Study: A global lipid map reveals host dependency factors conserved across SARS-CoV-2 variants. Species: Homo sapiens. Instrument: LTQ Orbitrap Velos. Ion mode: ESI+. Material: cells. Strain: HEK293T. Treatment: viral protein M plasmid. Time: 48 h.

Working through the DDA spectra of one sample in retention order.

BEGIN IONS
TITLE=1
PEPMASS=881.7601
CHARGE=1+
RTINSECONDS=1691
97.9739 5
577.5220 21 C37H69O4+
578.5253 6
599.5041 21
600.5073 6
603.5377 10 C39H71O4+
604.5409 3
625.5197 10 C39H70NaO4+
626.5227 3
881.7613 100 precursor
END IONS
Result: Likely formula C55H102O6 ([M+Na]+, ion C55H102NaO6+).

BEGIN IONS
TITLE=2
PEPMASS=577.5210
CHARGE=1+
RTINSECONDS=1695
95.0859 77 C7H11+
97.1016 39 C7H13+
109.1017 51 C8H13+
111.1173 16 C8H15+
121.1017 25 C9H13+
123.1174 25 C9H15+
135.1175 26 C10H15+
239.2381 19 C16H31O+
265.2539 25 C18H33O+
577.5217 100 precursor
END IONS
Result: Composition C37H69O4+; not identified further.

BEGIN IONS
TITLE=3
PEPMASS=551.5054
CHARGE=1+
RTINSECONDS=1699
95.0859 39 C7H11+
97.1016 14 C7H13+
109.1016 26 C8H13+
111.1173 5 C8H15+
123.1174 16 C9H15+
137.1331 8 C10H17+
151.1488 3 C11H19+
221.2274 4 C16H29+
239.2380 27 C16H31O+
551.5056 100 precursor
END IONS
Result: Composition C35H67O4+; not identified further. Likely class: Glycerolipids.

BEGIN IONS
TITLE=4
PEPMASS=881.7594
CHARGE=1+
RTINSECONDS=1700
97.9739 5
265.2541 2 C18H33O+
575.5057 2
577.5214 14
597.4885 3 C37H66NaO4+
599.5037 15 C37H68NaO4+
603.5373 8
625.5193 9 C39H70NaO4+
627.5350 1 C39H72NaO4+
881.7606 100 precursor
END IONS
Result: Likely formula C55H102O6 ([M+Na]+, ion C55H102NaO6+).

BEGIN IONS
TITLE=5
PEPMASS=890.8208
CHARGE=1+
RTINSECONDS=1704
95.0859 18 C7H11+
97.1016 9 C7H13+
109.1017 12 C8H13+
123.1175 7 C9H15+
135.1175 7 C10H15+
265.2541 17 C18H33O+
577.5217 28 C37H69O4+
591.5376 100 C38H71O4+
603.5373 36 C39H71O4+
617.5535 26 C40H73O4+
END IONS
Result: [M+NH4]+ of TG 53:2, C56H104O6 (rule-based lipid annotation).

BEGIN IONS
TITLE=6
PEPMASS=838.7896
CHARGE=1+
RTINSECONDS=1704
95.0860 17 C7H11+
97.1015 7 C7H13+
109.1017 13 C8H13+
123.1175 8 C9H15+
239.2382 13 C16H31O+
537.4897 18 C34H65O4+
551.5060 54 C35H67O4+
565.5218 100 C36H69O4+
579.5378 11 C37H71O4+
593.5524 6 C38H73O4+
END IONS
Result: [M+NH4]+ of TG 49:0, C52H100O6 (rule-based lipid annotation).

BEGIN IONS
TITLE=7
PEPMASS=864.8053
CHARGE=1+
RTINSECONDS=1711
95.0859 21 C7H11+
109.1016 15 C8H13+
239.2379 14 C16H31O+
551.5056 14 C35H67O4+
563.5057 41 C36H67O4+
565.5212 62 C36H69O4+
577.5212 58 C37H69O4+
579.5370 23 C37H71O4+
591.5370 100 C38H71O4+
605.5533 12 C39H73O4+
END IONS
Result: [M+NH4]+ of TG 51:1, C54H102O6 (rule-based lipid annotation).

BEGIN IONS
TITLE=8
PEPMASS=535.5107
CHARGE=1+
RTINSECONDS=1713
95.0859 33 C7H11+
97.1015 100 C7H13+
109.1016 21 C8H13+
111.1172 39 C8H15+
121.1015 18 C9H13+
123.1173 18 C9H15+
135.1176 20 C10H15+
219.2113 18 C16H27+
237.2226 32 C16H29O+
535.5101 67 precursor
END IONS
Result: Ion formula probably C35H67O3+.

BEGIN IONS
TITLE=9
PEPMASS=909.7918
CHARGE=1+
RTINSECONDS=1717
101.0886 5
577.5220 6 C37H69O4+
599.5043 7
603.5380 5 C39H71O4+
605.5536 14 C39H73O4+
625.5199 6 C39H70NaO4+
627.5356 14
631.5690 5 C41H75O4+
653.5514 5 C41H74NaO4+
909.7932 100 precursor
END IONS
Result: Likely formula C57H106O6 ([M+Na]+, ion C57H106NaO6+). Likely class: Glycerolipids.

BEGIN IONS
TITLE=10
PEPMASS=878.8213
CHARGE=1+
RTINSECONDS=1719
95.0859 19 C7H11+
97.1016 10 C7H13+
109.1017 14 C8H13+
123.1174 8 C9H15+
239.2380 13 C16H31O+
265.2538 11 C18H33O+
551.5057 23 C35H67O4+
577.5216 81 C37H69O4+
579.5372 69 C37H71O4+
605.5530 100 C39H73O4+
END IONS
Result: Level 3: TG 52:1 | C55H104O6 | [M+NH4]+.

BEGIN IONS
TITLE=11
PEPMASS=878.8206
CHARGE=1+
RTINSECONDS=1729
95.0859 21 C7H11+
97.1016 11 C7H13+
109.1016 15 C8H13+
239.2381 13 C16H31O+
265.2541 14 C18H33O+
341.3061 9 C21H41O3+
577.5214 100 C37H69O4+
579.5370 84 C37H71O4+
605.5530 89 C39H73O4+
607.5681 12 C39H75O4+
END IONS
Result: [M+NH4]+ of TG 52:1, C55H104O6 (rule-based lipid annotation). Only the total of carbons and double bonds is known.

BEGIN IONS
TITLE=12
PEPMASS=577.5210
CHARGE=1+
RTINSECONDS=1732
95.0860 58 C7H11+
97.1017 30 C7H13+
109.1017 40 C8H13+
111.1174 15 C8H15+
121.1018 22 C9H13+
123.1174 20 C9H15+
135.1176 20 C10H15+
239.2383 15 C16H31O+
265.2541 21 C18H33O+
577.5215 100 precursor
END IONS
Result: Composition C37H69O4+; not identified further.

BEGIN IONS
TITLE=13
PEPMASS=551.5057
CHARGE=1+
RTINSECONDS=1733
95.0860 64 C7H11+
97.1016 22 C7H13+
109.1017 45 C8H13+
111.1174 7 C8H15+
123.1174 25 C9H15+
137.1332 12 C10H17+
221.2274 7 C16H29+
239.2381 38 C16H31O+
495.2677 6
551.5053 100 precursor
END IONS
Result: Composition C35H67O4+; not identified further. Likely class: Glycerolipids.

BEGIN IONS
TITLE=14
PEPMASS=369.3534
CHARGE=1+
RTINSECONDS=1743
109.1018 6 C8H13+
135.1176 9 C10H15+
147.1177 10 C11H15+
149.1334 6 C11H17+
161.1335 12 C12H17+
175.1492 6 C13H19+
243.2123 5 C18H27+
257.2280 5 C19H29+
259.2435 5 C19H31+
369.3536 100 precursor
END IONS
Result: Composition C27H45+; not identified further. Likely class: Steroids and steroid derivatives.

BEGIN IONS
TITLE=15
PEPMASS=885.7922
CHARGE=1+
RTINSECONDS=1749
551.5064 3 C35H67O4+
579.5380 23 C37H71O4+
580.5413 6
601.5200 20 C37H70NaO4+
602.5233 5
607.5693 11 C39H75O4+
608.5731 3
629.5511 10 C39H74NaO4+
630.5550 3
885.7932 100 precursor
END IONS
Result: Likely formula C55H106O6 ([M+Na]+, ion C55H106NaO6+).

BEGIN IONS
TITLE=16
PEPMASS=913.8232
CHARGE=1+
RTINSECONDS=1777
523.4754 1 C33H63O4+
551.5060 2 C35H67O4+
573.4888 2 C35H66NaO4+
579.5381 4 C37H71O4+
601.5201 4 C37H70NaO4+
607.5691 16 C39H75O4+
629.5510 13 C39H74NaO4+
635.6003 6 C41H79O4+
657.5827 5 C41H78NaO4+
913.8234 100 precursor
END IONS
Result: Likely formula C57H110O6 ([M+Na]+, ion C57H110NaO6+). Likely class: Glycerolipids.

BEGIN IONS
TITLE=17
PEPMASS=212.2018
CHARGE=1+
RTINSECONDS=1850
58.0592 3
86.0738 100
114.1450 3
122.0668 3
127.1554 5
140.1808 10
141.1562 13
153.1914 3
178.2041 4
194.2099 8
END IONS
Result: Composition C13H26NO+; not identified further.

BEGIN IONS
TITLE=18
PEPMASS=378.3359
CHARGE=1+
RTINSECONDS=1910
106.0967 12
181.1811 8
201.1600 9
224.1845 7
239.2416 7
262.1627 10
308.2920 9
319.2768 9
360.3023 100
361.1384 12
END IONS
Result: Composition C22H45NNaO2+; not identified further. This ion alone may not settle the call.
